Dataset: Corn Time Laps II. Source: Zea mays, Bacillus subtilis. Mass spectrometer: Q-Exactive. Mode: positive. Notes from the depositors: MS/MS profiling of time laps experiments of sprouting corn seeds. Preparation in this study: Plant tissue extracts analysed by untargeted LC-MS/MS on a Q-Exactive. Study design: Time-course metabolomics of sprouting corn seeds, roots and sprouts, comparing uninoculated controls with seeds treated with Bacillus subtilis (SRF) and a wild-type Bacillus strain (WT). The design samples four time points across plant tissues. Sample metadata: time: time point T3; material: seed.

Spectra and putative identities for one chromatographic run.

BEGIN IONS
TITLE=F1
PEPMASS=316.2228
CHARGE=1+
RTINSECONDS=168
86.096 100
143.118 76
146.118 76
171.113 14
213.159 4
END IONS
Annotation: Ion C15H30N3O4+, likely [M+H]+ of C15H29N3O4; structure open. Confidence 0.99.
Annotated peaks: 86.096 = C5H12N+; 143.118 = C7H15N2O+; 146.118 = C7H16NO2+; 171.113 = C8H15N2O2+; 213.159 = C11H21N2O2+

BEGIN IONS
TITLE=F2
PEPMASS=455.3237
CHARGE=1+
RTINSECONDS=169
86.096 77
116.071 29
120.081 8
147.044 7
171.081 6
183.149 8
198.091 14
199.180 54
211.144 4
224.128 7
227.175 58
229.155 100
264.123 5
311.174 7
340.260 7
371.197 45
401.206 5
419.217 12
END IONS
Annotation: Ion C23H43N4O5+, likely [M+H]+ of C23H42N4O5; structure open. Likely class: Polypeptides. Confidence 0.95.
Annotated peaks: 86.096 = C5H12N+; 116.071 = C5H10NO2+; 120.081 = C8H10N+; 147.044 = C9H7O2+; 171.081 = C12H11O+; 183.149 = C10H19N2O+; 198.091 = C13H12NO+; 199.180 = C11H23N2O+; 211.144 = C11H19N2O2+; 224.128 = C12H18NO3+; 227.175 = C12H23N2O2+; 229.155 = C11H21N2O3+; 340.260 = C18H34N3O3+

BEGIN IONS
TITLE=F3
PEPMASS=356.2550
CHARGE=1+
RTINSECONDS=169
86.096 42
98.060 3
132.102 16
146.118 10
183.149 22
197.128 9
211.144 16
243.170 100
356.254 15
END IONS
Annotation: Ion C18H34N3O4+, likely [M+H]+ of C18H33N3O4; structure open. Confidence 0.99.
Annotated peaks: 86.096 = C5H12N+; 132.102 = C6H14NO2+; 146.118 = C7H16NO2+; 183.149 = C10H19N2O+; 197.128 = C10H17N2O2+; 211.144 = C11H19N2O2+; 243.170 = C12H23N2O3+; 356.254 = C18H34N3O4+ (precursor)

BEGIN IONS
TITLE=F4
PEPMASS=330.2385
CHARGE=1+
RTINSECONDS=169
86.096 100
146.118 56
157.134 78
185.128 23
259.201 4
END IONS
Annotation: Ion C16H32N3O4+, likely [M+H]+ of C16H31N3O4; structure open. Likely class: Polypeptides. Confidence 0.99.
Annotated peaks: 86.096 = C5H12N+; 146.118 = C7H16NO2+; 157.134 = C8H17N2O+; 185.128 = C9H17N2O2+; 259.201 = C13H27N2O3+ loss of C3H5NO

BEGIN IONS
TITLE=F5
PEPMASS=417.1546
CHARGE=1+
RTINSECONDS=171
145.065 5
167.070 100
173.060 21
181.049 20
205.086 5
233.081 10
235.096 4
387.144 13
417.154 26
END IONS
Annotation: The ion is C22H25O8+. Confidence 0.99.
Annotated peaks: 145.065 = C10H9O+; 167.070 = C9H11O3+; 173.060 = C11H9O2+; 181.049 = C9H9O4+; 205.086 = C12H13O3+; 233.081 = C13H13O4+; 235.096 = C13H15O4+; 387.144 = C21H23O7+ loss of CH2O; 417.154 = C22H25O8+ (precursor)

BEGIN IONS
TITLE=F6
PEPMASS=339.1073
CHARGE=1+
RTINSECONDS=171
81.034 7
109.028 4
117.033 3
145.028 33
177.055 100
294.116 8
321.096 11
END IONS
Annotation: The ion is C16H19O8+. Likely class: Cinnamic acids and derivatives. Confidence 1.00.
Annotated peaks: 81.034 = C5H5O+; 145.028 = C9H5O2+; 177.055 = C10H9O3+; 321.096 = C16H17O7+ loss of H2O

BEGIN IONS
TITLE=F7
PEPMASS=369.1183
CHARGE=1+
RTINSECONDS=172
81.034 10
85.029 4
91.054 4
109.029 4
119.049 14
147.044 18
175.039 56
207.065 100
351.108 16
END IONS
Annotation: The ion is C17H21O9+. Likely class: Cinnamic acids and derivatives. Confidence 1.00.
Annotated peaks: 81.034 = C5H5O+; 91.054 = C7H7+; 109.029 = C6H5O2+; 119.049 = C8H7O+; 147.044 = C9H7O2+; 175.039 = C10H7O3+; 207.065 = C11H11O4+; 351.108 = C17H19O8+ loss of H2O

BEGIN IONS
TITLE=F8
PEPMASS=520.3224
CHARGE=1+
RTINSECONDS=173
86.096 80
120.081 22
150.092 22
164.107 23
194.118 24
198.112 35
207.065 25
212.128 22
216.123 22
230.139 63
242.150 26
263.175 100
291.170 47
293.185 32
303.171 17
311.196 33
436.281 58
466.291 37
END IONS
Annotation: The ion is C24H46N3O9+. Another ion of the same compound would help confirm this. Confidence 0.91.
Annotated peaks: 86.096 = C5H12N+; 120.081 = C8H10N+; 150.092 = C9H12NO+; 164.107 = C10H14NO+; 194.118 = C11H16NO2+; 198.112 = C10H16NO3+; 207.065 = C11H11O4+; 212.128 = C11H18NO3+; 216.123 = C10H18NO4+; 230.139 = C11H20NO4+; 242.150 = C11H20N3O3+; 263.175 = C15H23N2O2+; 311.196 = C16H27N2O4+; 436.281 = C23H38N3O5+ loss of CH8O4; 466.291 = C24H40N3O6+ loss of 3 H2O

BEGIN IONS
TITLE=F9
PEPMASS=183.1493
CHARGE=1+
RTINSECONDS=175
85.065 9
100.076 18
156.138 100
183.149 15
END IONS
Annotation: Ion C10H19N2O+, likely [M+H]+ of C10H18N2O; structure open. Confidence 0.99.
Annotated peaks: 85.065 = C5H9O+ loss of C5H10N2; 100.076 = C5H10NO+ loss of C5H9N; 156.138 = C9H18NO+ loss of HCN; 183.149 = C10H19N2O+ (precursor)

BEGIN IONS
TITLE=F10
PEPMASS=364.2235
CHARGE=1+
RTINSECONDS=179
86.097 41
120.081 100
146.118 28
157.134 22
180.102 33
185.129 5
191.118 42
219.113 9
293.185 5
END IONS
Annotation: Ion C19H30N3O4+, likely [M+H]+ of C19H29N3O4; structure open. Likely class: Polypeptides. Confidence 0.97.
Possible structures for C19H29N3O4 [M+H]+ (probability): 14% COC(=O)C(CC(C)C)NC(=O)C(Cc1ccccc1)NC(=O)C(C)N (in silico); 86% not listed
Annotated peaks: 86.097 = C5H12N+; 120.081 = C8H10N+; 146.118 = C7H16NO2+; 157.134 = C8H17N2O+; 180.102 = C10H14NO2+; 185.129 = C9H17N2O2+; 191.118 = C11H15N2O+; 219.113 = C12H15N2O2+; 293.185 = C16H25N2O3+ loss of C3H5NO

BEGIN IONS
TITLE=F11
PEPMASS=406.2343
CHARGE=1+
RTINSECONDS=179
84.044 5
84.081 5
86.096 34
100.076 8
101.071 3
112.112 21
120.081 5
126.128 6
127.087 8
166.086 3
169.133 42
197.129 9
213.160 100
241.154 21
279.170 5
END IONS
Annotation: Ion C21H32N3O5+, likely [M+H]+ of C21H31N3O5; structure open. Confidence 0.95.
Annotated peaks: 84.044 = C4H6NO+; 84.081 = C5H10N+; 86.096 = C5H12N+; 100.076 = C5H10NO+; 112.112 = C7H14N+; 120.081 = C8H10N+; 126.128 = C8H16N+; 127.087 = C6H11N2O+; 169.133 = C9H17N2O+; 197.129 = C10H17N2O2+; 213.160 = C11H21N2O2+; 241.154 = C12H21N2O3+; 279.170 = C15H23N2O3+

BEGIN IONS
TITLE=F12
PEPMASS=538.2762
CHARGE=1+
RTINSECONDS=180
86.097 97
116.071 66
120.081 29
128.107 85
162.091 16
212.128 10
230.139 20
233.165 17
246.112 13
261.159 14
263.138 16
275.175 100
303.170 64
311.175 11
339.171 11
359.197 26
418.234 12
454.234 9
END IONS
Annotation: Ion C26H40N3O9+, likely [M+H]+ of C26H39N3O9; structure open. Likely class: Carboxylic acids and derivatives. Confidence 0.93.
Annotated peaks: 86.097 = C5H12N+; 116.071 = C5H10NO2+; 120.081 = C8H10N+; 128.107 = C7H14NO+; 162.091 = C10H12NO+; 212.128 = C11H18NO3+; 230.139 = C11H20NO4+; 233.165 = C14H21N2O+; 246.112 = C14H16NO3+; 261.159 = C15H21N2O2+; 263.138 = C14H19N2O3+; 275.175 = C16H23N2O2+; 303.170 = C17H23N2O3+; 311.175 = C19H23N2O2+; 359.197 = C20H27N2O4+; 418.234 = C22H32N3O5+; 454.234 = C25H32N3O5+ loss of CH8O4

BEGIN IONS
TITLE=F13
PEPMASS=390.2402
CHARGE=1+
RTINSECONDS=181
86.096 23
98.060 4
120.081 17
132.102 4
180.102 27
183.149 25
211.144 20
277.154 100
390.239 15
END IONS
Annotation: Ion C21H32N3O4+, likely [M+H]+ of C21H31N3O4; structure open. Confidence 1.00.
Possible structures for C21H31N3O4 [M+H]+ (probability): 18% COC(=O)C(Cc1ccccc1)NC(=O)C1CCCN1C(=O)C(N)CC(C)C (in silico); 3% CCC(C)C(N)C(=O)N1CCCC1C(=O)NC(Cc1ccccc1)C(=O)OC (in silico); 79% not listed
Annotated peaks: 86.096 = C5H12N+; 98.060 = C5H8NO+; 120.081 = C8H10N+; 180.102 = C10H14NO2+; 183.149 = C10H19N2O+; 211.144 = C11H19N2O2+; 277.154 = C15H21N2O3+; 390.239 = C21H32N3O4+ (precursor)

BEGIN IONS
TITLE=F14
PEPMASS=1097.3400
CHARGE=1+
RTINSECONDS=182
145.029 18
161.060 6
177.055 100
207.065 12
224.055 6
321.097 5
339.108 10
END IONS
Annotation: No annotation.

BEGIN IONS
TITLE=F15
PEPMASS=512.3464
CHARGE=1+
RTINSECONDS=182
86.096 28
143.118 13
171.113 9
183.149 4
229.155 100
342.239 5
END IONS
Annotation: Ion C25H46N5O6+, likely [M+H]+ of C25H45N5O6; structure open. Confidence 0.99.
Annotated peaks: 86.096 = C5H12N+; 143.118 = C7H15N2O+; 171.113 = C8H15N2O2+; 229.155 = C11H21N2O3+; 342.239 = C17H32N3O4+

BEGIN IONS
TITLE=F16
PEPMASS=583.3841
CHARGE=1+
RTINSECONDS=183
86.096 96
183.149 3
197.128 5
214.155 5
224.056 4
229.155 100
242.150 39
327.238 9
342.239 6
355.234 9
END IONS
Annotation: Ion C28H51N6O7+, likely [M+H]+ of C28H50N6O7; structure open. Likely class: Polypeptides. Confidence 0.99.
Annotated peaks: 86.096 = C5H12N+; 197.128 = C10H17N2O2+; 214.155 = C10H20N3O2+; 229.155 = C11H21N2O3+; 242.150 = C11H20N3O3+; 327.238 = C16H31N4O3+; 342.239 = C17H32N3O4+; 355.234 = C17H31N4O4+

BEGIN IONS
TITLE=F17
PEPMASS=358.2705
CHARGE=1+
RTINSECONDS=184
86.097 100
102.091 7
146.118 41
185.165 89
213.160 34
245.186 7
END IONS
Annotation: Ion C18H36N3O4+, likely [M+H]+ of C18H35N3O4; structure open. Likely class: Polypeptides. Confidence 0.98.
Annotated peaks: 86.097 = C5H12N+; 102.091 = C5H12NO+; 146.118 = C7H16NO2+; 185.165 = C10H21N2O+; 213.160 = C11H21N2O2+; 245.186 = C12H25N2O3+

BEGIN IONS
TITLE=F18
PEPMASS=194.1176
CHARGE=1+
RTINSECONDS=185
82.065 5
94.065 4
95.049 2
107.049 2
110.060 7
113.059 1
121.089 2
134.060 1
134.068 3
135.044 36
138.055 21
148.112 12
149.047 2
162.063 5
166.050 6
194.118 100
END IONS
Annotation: Ion C11H16NO2+, likely [M+H]+ of C11H15NO2; structure open. Likely class: Carboxylic acids and derivatives. Confidence 0.99.
Possible structures for C11H15NO2 [M+H]+ (probability): 31% Isobutamben, CC(C)COC(=O)c1ccc(N)cc1; 7% 2-phenyl-2-(propylamino)acetic acid, CCCNC(C(=O)O)c1ccccc1; 62% not listed
Annotated peaks: 82.065 = C5H8N+; 94.065 = C6H8N+; 95.049 = C6H7O+ loss of C5H9NO; 107.049 = C7H7O+ loss of C4H9NO; 110.060 = C6H8NO+ loss of C5H8O; 135.044 = C8H7O2+ loss of C3H9N; 138.055 = C7H8NO2+ loss of C4H8; 148.112 = C10H14N+ loss of CH2O2; 194.118 = C11H16NO2+ (precursor)

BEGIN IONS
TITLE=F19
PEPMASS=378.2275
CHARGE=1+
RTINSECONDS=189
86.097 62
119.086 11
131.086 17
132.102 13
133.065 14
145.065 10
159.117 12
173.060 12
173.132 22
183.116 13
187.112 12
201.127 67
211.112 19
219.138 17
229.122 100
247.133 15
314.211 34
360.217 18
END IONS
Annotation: Ion C21H32NO5+, likely [M+H]+ of C21H31NO5; structure open. Confidence 0.94.
Annotated peaks: 86.097 = C5H12N+; 119.086 = C9H11+; 131.086 = C10H11+; 132.102 = C6H14NO2+; 133.065 = C9H9O+; 145.065 = C10H9O+; 159.117 = C12H15+; 173.060 = C11H9O2+; 173.132 = C13H17+; 183.116 = C14H15+; 187.112 = C13H15O+; 201.127 = C14H17O+; 219.138 = C14H19O2+; 229.122 = C15H17O2+; 247.133 = C15H19O3+; 314.211 = C20H28NO2+ loss of CH2O2 + H2O; 360.217 = C21H30NO4+ loss of H2O

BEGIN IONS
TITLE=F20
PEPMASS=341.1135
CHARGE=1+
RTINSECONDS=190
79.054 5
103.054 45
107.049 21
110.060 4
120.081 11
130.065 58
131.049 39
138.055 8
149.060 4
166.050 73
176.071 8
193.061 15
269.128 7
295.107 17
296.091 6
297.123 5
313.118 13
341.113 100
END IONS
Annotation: Tentative composition C18H17N2O5+. Confidence 0.66.
Annotated peaks: 79.054 = C6H7+; 103.054 = C8H7+; 107.049 = C7H7O+; 110.060 = C6H8NO+; 120.081 = C8H10N+; 130.065 = C9H8N+; 131.049 = C9H7O+; 138.055 = C7H8NO2+; 149.060 = C9H9O2+; 166.050 = C8H8NO3+; 176.071 = C10H10NO2+; 193.061 = C9H9N2O3+; 269.128 = C16H17N2O2+ loss of C2O3; 295.107 = C17H15N2O3+ loss of CH2O2; 296.091 = C17H14NO4+ loss of CH3NO; 297.123 = C17H17N2O3+ loss of CO2; 313.118 = C17H17N2O4+ loss of CO; 341.113 = C18H17N2O5+ (precursor)

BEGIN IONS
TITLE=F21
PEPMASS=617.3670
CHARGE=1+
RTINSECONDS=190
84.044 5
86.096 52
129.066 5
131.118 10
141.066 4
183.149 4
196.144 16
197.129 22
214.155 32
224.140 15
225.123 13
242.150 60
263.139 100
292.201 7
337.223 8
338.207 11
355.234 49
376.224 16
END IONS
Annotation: Ion C31H49N6O7+, likely [M+H]+ of C31H48N6O7; structure open. Likely class: Polypeptides. Confidence 0.91.
Annotated peaks: 84.044 = C4H6NO+; 86.096 = C5H12N+; 129.066 = C5H9N2O2+; 131.118 = C6H15N2O+; 141.066 = C6H9N2O2+; 183.149 = C10H19N2O+; 196.144 = C10H18N3O+; 197.129 = C10H17N2O2+; 214.155 = C10H20N3O2+; 224.140 = C11H18N3O2+; 225.123 = C11H17N2O3+; 242.150 = C11H20N3O3+; 263.139 = C14H19N2O3+; 292.201 = C16H26N3O2+; 338.207 = C17H28N3O4+; 355.234 = C17H31N4O4+; 376.224 = C20H30N3O4+

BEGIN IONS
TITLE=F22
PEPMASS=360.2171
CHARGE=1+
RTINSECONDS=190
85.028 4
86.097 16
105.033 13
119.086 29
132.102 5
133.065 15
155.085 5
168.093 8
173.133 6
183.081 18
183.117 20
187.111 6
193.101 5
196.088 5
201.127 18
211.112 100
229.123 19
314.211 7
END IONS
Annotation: Tentative composition C21H30NO4+. Confidence 0.81.
Annotated peaks: 85.028 = C4H5O2+; 86.097 = C5H12N+; 105.033 = C7H5O+; 119.086 = C9H11+; 132.102 = C6H14NO2+; 133.065 = C9H9O+; 155.085 = C12H11+; 173.133 = C13H17+; 183.081 = C13H11O+; 183.117 = C14H15+; 187.111 = C13H15O+; 193.101 = C15H13+; 201.127 = C14H17O+; 211.112 = C15H15O+; 229.123 = C15H17O2+; 314.211 = C20H28NO2+ loss of CH2O2

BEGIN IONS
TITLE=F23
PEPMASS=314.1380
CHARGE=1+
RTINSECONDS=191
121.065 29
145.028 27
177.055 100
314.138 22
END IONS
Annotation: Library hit: feruloyltyramine; C18H19NO4; [M+H]+; COc1cc(C=CC(=O)NCCc2ccc(O)cc2)ccc1O.
Annotated peaks: 121.065 = C8H9O+ (*CCc1ccc(O)cc1); 145.028 = C9H5O2+; 177.055 = C10H9O3+ feruloyl acylium; 314.138 = C18H20NO4+ (precursor)

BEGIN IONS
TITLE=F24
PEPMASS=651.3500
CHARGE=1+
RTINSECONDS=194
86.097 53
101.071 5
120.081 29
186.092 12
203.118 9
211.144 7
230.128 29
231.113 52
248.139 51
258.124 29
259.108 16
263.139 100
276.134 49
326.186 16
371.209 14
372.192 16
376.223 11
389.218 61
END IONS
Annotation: Ion C34H47N6O7+, likely [M+H]+ of C34H46N6O7; structure open. Likely class: Polypeptides. Confidence 0.99.
Annotated peaks: 86.097 = C5H12N+; 101.071 = C4H9N2O+; 120.081 = C8H10N+; 186.092 = C12H12NO+; 203.118 = C12H15N2O+; 211.144 = C11H19N2O2+; 230.128 = C13H16N3O+; 231.113 = C13H15N2O2+; 248.139 = C13H18N3O2+; 258.124 = C14H16N3O2+; 259.108 = C14H15N2O3+; 263.139 = C14H19N2O3+; 276.134 = C14H18N3O3+; 326.186 = C19H24N3O2+; 371.209 = C20H27N4O3+; 372.192 = C20H26N3O4+; 376.223 = C20H30N3O4+; 389.218 = C20H29N4O4+

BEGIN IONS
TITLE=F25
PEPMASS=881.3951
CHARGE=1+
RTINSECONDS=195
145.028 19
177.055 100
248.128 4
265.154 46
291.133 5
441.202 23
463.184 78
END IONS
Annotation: The ion is C48H57N4O12+. Confidence 0.97.
Possible structures for C24H28N2O6 [2M+H]+ (probability): 30% Diferuloyl putrescine, COc1cc(C=CC(=O)NCCCCNC(=O)C=Cc2ccc(O)c(OC)c2)ccc1O; 70% not listed
Annotated peaks: 145.028 = C9H5O2+; 177.055 = C10H9O3+; 248.128 = C14H18NO3+; 265.154 = C14H21N2O3+; 291.133 = C15H19N2O4+; 441.202 = C24H29N2O6+

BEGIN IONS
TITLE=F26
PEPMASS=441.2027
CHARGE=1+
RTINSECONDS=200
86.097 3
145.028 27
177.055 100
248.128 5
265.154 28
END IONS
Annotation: Level 3: C24H28N2O6 | [M+H]+ | Diferuloyl putrescine or isomer | COc1cc(C=CC(=O)NCCCCNC(=O)C=Cc2ccc(O)c(OC)c2)ccc1O.
Annotated peaks: 145.028 = C9H5O2+; 177.055 = C10H9O3+; 248.128 = C14H18NO3+; 265.154 = C14H21N2O3+

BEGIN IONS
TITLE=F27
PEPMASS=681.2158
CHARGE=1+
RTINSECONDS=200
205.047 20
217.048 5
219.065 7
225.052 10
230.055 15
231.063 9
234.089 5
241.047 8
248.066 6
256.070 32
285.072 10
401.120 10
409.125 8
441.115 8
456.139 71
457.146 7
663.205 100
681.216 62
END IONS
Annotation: Ion C33H38NaO14+, likely [M+Na]+ of C33H38O14; structure open. Confidence 0.97.
Annotated peaks: 205.047 = C9H10NaO4+; 217.048 = C10H10NaO4+; 219.065 = C12H11O4+; 225.052 = C12H10NaO3+; 230.055 = C11H11NaO4+•; 231.063 = C11H12NaO4+; 241.047 = C12H10NaO4+; 256.070 = C13H13NaO4+•; 285.072 = C14H14NaO5+; 401.120 = C19H22NaO8+; 409.125 = C21H22NaO7+; 441.115 = C21H22NaO9+; 457.146 = C22H26NaO9+; 663.205 = C33H36NaO13+ loss of H2O; 681.216 = C33H38NaO14+ (precursor)

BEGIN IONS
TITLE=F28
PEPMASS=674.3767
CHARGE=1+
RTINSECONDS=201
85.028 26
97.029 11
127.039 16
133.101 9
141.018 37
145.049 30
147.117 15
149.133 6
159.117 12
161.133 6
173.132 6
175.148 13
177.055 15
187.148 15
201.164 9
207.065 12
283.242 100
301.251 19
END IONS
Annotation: Ion C33H56NO13+, likely [M+NH4]+ of C33H52O13; structure open. Likely class: Steroids and steroid derivatives. Confidence 0.90.
Annotated peaks: 85.028 = C4H5O2+; 97.029 = C5H5O2+; 127.039 = C6H7O3+; 133.101 = C10H13+; 141.018 = C6H5O4+; 145.049 = C6H9O4+; 147.117 = C11H15+; 149.133 = C11H17+; 159.117 = C12H15+; 161.133 = C12H17+; 173.132 = C13H17+; 175.148 = C13H19+; 177.055 = C10H9O3+; 187.148 = C14H19+; 201.164 = C15H21+; 207.065 = C11H11O4+; 283.242 = C21H31+; 301.251 = C21H33O+

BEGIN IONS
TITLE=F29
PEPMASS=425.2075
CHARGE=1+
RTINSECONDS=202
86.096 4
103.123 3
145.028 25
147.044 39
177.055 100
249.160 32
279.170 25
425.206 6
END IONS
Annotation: Ion C24H29N2O5+, likely [M+H]+ of C24H28N2O5; structure open. Likely class: Cinnamic acids and derivatives. Confidence 1.00.
Possible structures for C24H28N2O5 [M+H]+ (probability): 22% COc1cc(C=CC(=O)NCCCCCNC(=O)C=Cc2ccc(O)cc2)ccc1O (in silico); 78% not listed
Annotated peaks: 145.028 = C9H5O2+; 147.044 = C9H7O2+; 177.055 = C10H9O3+; 249.160 = C14H21N2O2+; 279.170 = C15H23N2O3+; 425.206 = C24H29N2O5+ (precursor)
